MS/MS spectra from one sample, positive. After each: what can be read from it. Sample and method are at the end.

{"spectrum": "S1", "pepmass": 308.1713, "z": "1+", "ms2": [[104.0709,4,"C4H10NO2+"],[140.1064,4,"C8H14NO+ (loss of C5H12O6)"],[158.1175,9,"C8H16NO2+ (loss of C5H10O5)"],[170.1168,11,"C9H16NO2+ (loss of C4H10O5)"],[216.1236,4,"C10H18NO4+ (loss of C3H8O3)"],[244.1556,3,"C12H22NO4+ (loss of CH2O2 + H2O)"],[262.1640,25,"C12H24NO5+ (loss of CH2O2)"],[263.1679,4],[290.1601,3,"C13H24NO6+ (loss of H2O)"],[308.1700,100,"precursor"]]}
Interpretation: Likely formula C13H25NO7 ([M+H]+, ion C13H26NO7+). Likely class: Carboxylic acids and derivatives. RT 0.8 min.
Structure candidates for C13H25NO7 [M+H]+, most likely first: O=C(O)CCCCCCC(NCC(O)C(O)CO)C(=O)O (in silico): 0.22 | not listed: 0.78

{"spectrum": "S2", "pepmass": 149.0816, "z": "1+", "ms2": [[95.0211,13],[103.0757,100,"C5H11O2+ (loss of CH2O2)"],[103.1190,16],[105.0318,46],[113.9652,10],[131.0710,94,"C6H11O3+ (loss of H2O)"],[131.1153,17],[132.0721,20],[133.0856,25],[140.0219,22]]}
Interpretation: Likely formula C6H12O4 ([M+H]+, ion C6H13O4+). RT 0.8 min.
Structure candidates for C6H12O4 [M+H]+, most likely first: Pantoic acid, CC(C)(CO)C(O)C(=O)O: 0.27 | Glycerol 1-propanoate, CCC(=O)OCC(O)CO: 0.05 | 3-hydroxypropyl 2-hydroxypropanoate, CC(O)C(=O)OCCCO: 0.03 | not listed: 0.65

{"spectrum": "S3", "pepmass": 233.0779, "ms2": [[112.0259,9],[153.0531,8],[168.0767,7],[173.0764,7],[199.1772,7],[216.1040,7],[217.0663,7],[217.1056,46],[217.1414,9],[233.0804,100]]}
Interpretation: No annotation. RT 1.1 min.

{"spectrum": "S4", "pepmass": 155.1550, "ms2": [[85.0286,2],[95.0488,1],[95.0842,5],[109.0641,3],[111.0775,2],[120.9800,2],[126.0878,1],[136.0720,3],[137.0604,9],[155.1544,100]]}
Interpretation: No confident match or formula. RT 1.5 min.

{"spectrum": "S5", "pepmass": 220.1182, "z": "1+", "ms2": [[103.0372,19],[103.0710,11],[105.0359,14],[119.0719,23,"C8H9N+•"],[139.0778,11],[147.0700,9],[167.0716,54],[185.0809,100,"C9H13O4+ (loss of H2O + NH3)"],[203.0958,13],[220.1184,10,"precursor"]]}
Interpretation: Ion formula C9H18NO5+; adduct and structure open. RT 1.7 min.

{"spectrum": "S6", "pepmass": 268.1401, "z": "1+", "ms2": [[87.0441,8,"C4H7O2+ (loss of C6H15NO5)"],[103.0399,100,"C4H7O3+ (loss of C6H15NO4)"],[147.0654,43,"C6H11O4+ (loss of C4H11NO3)"],[163.0969,35,"C7H15O4+ (loss of C3H7NO3)"],[191.0935,12],[205.1051,18],[209.1016,34,"C8H17O6+ (loss of C2H5NO)"],[233.1018,80,"C10H17O6+ (loss of H2O + NH3)"],[234.1071,10],[251.1135,62,"C10H19O7+ (loss of NH3)"]]}
Interpretation: Likely formula C10H18O7 ([M+NH4]+, ion C10H22NO7+). Likely class: Carboxylic acids and derivatives. RT 2.2 min.

{"spectrum": "S7", "pepmass": 190.1067, "z": "1+", "ms2": [[103.0394,32,"C4H7O3+ (loss of C4H9NO)"],[111.0779,21],[113.0948,15,"C7H13O+ (loss of CH3NO3)"],[115.0746,23,"C6H11O2+ (loss of C2H5NO2)"],[121.9795,18],[143.0380,15],[153.0566,27],[155.0696,28,"C8H11O3+ (loss of H2O + NH3)"],[173.0806,100,"C8H13O4+ (loss of NH3)"],[190.1105,15]]}
Interpretation: Ion formula C8H16NO4+; adduct and structure open. RT 2.2 min.

{"spectrum": "S8", "pepmass": 237.1336, "z": "1+", "ms2": [[101.0592,30,"C5H9O2+ (loss of C5H12O4)"],[103.0386,56,"C4H7O3+ (loss of C6H14O3)"],[117.0568,28],[117.0907,100,"C6H13O2+ (loss of C4H8O4)"],[121.0491,21,"C4H9O4+ (loss of C6H12O2)"],[147.1026,25,"C7H15O3+ (loss of C3H6O3)"],[179.0923,20,"C7H15O5+ (loss of C3H6O)"],[191.1302,22],[221.0998,29],[237.1330,87,"precursor"]]}
Interpretation: Likely formula C10H20O6 ([M+H]+, ion C10H21O6+). RT 2.2 min.

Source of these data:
Acquired on: maXis
Sample metadata: run type: blank
Study: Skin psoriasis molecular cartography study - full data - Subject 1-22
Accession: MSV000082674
